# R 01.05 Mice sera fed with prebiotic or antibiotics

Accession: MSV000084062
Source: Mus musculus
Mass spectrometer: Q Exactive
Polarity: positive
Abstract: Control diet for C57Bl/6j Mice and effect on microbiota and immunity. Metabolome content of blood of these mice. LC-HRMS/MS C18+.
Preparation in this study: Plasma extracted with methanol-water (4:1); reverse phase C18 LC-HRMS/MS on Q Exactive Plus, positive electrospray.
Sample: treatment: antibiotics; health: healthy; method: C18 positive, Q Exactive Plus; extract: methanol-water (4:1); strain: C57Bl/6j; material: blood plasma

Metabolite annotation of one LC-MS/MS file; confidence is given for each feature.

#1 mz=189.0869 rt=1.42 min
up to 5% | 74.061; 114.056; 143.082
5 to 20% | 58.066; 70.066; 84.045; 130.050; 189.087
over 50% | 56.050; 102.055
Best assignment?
Ion formula C7H13N2O4+; adduct and structure open. Likely class: Carboxylic acids and derivatives. May be an in-source fragment. Estimated probability 1.00.
Annotated peaks: 189.087 C7H13N2O4+ (precursor); 143.082 C6H11N2O2+ (loss of CH2O2); 130.050 C5H8NO3+ (loss of C2H5NO); 102.055 C4H8NO2+ (loss of C3H5NO2); 84.045 C4H6NO+; 74.061 C3H8NO+; 70.066 C4H8N+; 58.066 C3H8N+; 56.050 C3H6N+

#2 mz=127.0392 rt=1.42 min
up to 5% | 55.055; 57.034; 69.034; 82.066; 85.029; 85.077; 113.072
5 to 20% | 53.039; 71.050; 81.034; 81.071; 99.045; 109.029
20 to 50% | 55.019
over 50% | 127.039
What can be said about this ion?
Ion formula C6H7O3+; adduct and structure open. Estimated probability 1.00.
Annotated peaks: 127.039 C6H7O3+ (precursor); 109.029 C6H5O2+ (loss of H2O); 99.045 C5H7O2+ (loss of CO); 85.029 C4H5O2+ (loss of C2H2O); 81.034 C5H5O+ (loss of CH2O2); 71.050 C4H7O+ (loss of C2O2); 69.034 C4H5O+ (loss of C2H2O2); 57.034 C3H5O+ (loss of C3H2O2); 55.055 C4H7+ (loss of C2O3); 55.019 C3H3O+ (loss of C3H4O2); 53.039 C4H5+ (loss of C2H2O3)

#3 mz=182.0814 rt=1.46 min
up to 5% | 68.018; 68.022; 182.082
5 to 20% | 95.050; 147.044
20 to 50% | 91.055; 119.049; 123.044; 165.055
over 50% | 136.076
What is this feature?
Neutral formula C9H11NO3 ([M+H]+); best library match Tyrosine, SMILES NC(Cc1ccc(O)cc1)C(=O)O. Regioisomers cannot be ruled out by MS2. Compound class: Organic acids and derivatives > Carboxylic acids and derivatives.
Annotated peaks: 182.082 C9H12NO3+ (precursor); 165.055 C9H9O3+ (loss of NH3); 147.044 C9H7O2+ (loss of H2O + NH3); 136.076 C8H10NO+ (loss of CH2O2); 123.044 C7H7O2+ (loss of C2H5NO); 119.049 C8H7O+ (loss of CH5NO2); 95.050 C6H7O+ (loss of C3H5NO2); 91.055 C7H7+ (loss of C2H5NO3)

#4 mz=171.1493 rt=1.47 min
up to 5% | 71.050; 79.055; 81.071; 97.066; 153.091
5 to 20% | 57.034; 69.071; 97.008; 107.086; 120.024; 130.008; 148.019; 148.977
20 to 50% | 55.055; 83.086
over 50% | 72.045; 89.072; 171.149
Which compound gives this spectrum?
Likely formula C9H18N2O ([M+H]+, ion C9H19N2O+). Estimated probability 0.91.
Structure candidates for C9H18N2O [M+H]+, most likely first: 3-Cyclohexyl-1,1-dimethylurea, CN(C)C(=O)NC1CCCCC1, p=37%; something else, p=63%
Annotated peaks: 171.149 C9H19N2O+ (precursor); 107.086 C8H11+ (loss of CH8N2O); 97.066 C6H9O+ (loss of C3H10N2); 89.072 C3H9N2O+ (loss of C6H10); 83.086 C6H11+ (loss of C3H8N2O); 81.071 C6H9+ (loss of C3H10N2O); 79.055 C6H7+ (loss of C3H12N2O); 72.045 C3H6NO+ (loss of C6H13N); 71.050 C4H7O+; 69.071 C5H9+; 57.034 C3H5O+; 55.055 C4H7+

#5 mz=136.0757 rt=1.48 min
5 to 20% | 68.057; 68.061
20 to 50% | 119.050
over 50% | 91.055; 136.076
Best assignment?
Ion formula C8H10NO+; adduct and structure open. May be an in-source fragment. Estimated probability 1.00.
Annotated peaks: 136.076 C8H10NO+ (precursor); 119.050 C8H7O+ (loss of NH3); 91.055 C7H7+ (loss of CH3NO)

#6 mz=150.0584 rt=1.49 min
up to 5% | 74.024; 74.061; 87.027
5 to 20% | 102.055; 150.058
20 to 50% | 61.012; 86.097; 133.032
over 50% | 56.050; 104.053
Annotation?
[M+H]+ of Methionine (C5H11NO2S); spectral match. CSCCC(N)C(=O)O. Belongs to Carboxylic acids and derivatives.
Annotated peaks: 150.058 C5H12NO2S+ (precursor); 133.032 C5H9O2S+ (loss of NH3); 104.053 C4H10NS+ (loss of CH2O2); 102.055 C4H8NO2+ (loss of CH4S); 87.027 C4H7S+ (loss of CH5NO2); 74.061 C3H8NO+ (loss of C2H4OS); 74.024 C2H4NO2+ (loss of C3H8S); 61.012 C2H5S+ (loss of C3H7NO2); 56.050 C3H6N+ (loss of C2H6O2S)

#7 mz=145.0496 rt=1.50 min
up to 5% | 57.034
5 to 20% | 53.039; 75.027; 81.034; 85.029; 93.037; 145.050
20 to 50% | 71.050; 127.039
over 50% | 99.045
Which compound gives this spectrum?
Ion formula C6H9O4+; adduct and structure open. Estimated probability 1.00.
Annotated peaks: 145.050 C6H9O4+ (precursor); 127.039 C6H7O3+ (loss of H2O); 99.045 C5H7O2+ (loss of CH2O2); 85.029 C4H5O2+ (loss of C2H4O2); 81.034 C5H5O+ (loss of CH2O2 + H2O); 71.050 C4H7O+ (loss of C2H2O3); 57.034 C3H5O+ (loss of C3H4O3); 53.039 C4H5+ (loss of C2H4O4)

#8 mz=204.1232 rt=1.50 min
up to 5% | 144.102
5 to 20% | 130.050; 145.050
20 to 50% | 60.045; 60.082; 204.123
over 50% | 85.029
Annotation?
Ion formula C9H18NO4+; adduct and structure open. Likely class: Carboxylic acids and derivatives. Estimated probability 1.00.
Annotated peaks: 204.123 C9H18NO4+ (precursor); 145.050 C6H9O4+ (loss of C3H9N); 144.102 C7H14NO2+ (loss of C2H4O2); 130.050 C5H8NO3+ (loss of C4H10O); 85.029 C4H5O2+; 60.082 C3H10N+; 60.045 C2H6NO+

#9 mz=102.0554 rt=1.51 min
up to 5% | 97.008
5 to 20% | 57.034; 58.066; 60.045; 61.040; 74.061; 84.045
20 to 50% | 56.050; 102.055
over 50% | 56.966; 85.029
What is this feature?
Ion formula C4H8NO2+; adduct and structure open. May be an in-source fragment. Estimated probability 0.92.
Annotated peaks: 102.055 C4H8NO2+ (precursor); 85.029 C4H5O2+ (loss of NH3); 84.045 C4H6NO+ (loss of H2O); 74.061 C3H8NO+ (loss of CO); 60.045 C2H6NO+ (loss of C2H2O); 58.066 C3H8N+ (loss of CO2); 57.034 C3H5O+ (loss of CH3NO); 56.050 C3H6N+ (loss of CH2O2)

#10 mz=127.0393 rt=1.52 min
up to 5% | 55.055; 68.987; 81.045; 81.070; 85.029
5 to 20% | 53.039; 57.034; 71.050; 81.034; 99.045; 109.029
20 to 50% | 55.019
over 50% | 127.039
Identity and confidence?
Ion formula C6H7O3+; adduct and structure open. Likely class: Pyrans. Estimated probability 1.00.
Annotated peaks: 127.039 C6H7O3+ (precursor); 109.029 C6H5O2+ (loss of H2O); 99.045 C5H7O2+ (loss of CO); 85.029 C4H5O2+ (loss of C2H2O); 81.034 C5H5O+ (loss of CH2O2); 71.050 C4H7O+ (loss of C2O2); 57.034 C3H5O+ (loss of C3H2O2); 55.055 C4H7+ (loss of C2O3); 55.019 C3H3O+ (loss of C3H4O2); 53.039 C4H5+ (loss of C2H2O3)

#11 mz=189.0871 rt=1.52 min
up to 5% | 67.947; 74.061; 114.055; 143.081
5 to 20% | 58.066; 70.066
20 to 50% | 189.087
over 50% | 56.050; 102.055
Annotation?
Ion formula C7H13N2O4+; adduct and structure open. Likely class: Carboxylic acids and derivatives. May be an in-source fragment. Estimated probability 1.00.
Annotated peaks: 189.087 C7H13N2O4+ (precursor); 143.081 C6H11N2O2+ (loss of CH2O2); 102.055 C4H8NO2+ (loss of C3H5NO2); 70.066 C4H8N+; 58.066 C3H8N+; 56.050 C3H6N+

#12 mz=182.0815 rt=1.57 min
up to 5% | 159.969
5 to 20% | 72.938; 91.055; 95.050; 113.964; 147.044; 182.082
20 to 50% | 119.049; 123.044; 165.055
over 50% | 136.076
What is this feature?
Putatively Tyrosine (C9H11NO3, [M+H]+): NC(Cc1ccc(O)cc1)C(=O)O Isomers are not excluded.
Annotated peaks: 182.082 C9H12NO3+ (precursor); 165.055 C9H9O3+ (loss of NH3); 147.044 C9H7O2+ (loss of H2O + NH3); 136.076 C8H10NO+ (loss of CH2O2); 123.044 C7H7O2+ (loss of C2H5NO); 119.049 C8H7O+ (loss of CH5NO2); 95.050 C6H7O+ (loss of C3H5NO2); 91.055 C7H7+ (loss of C2H5NO3)
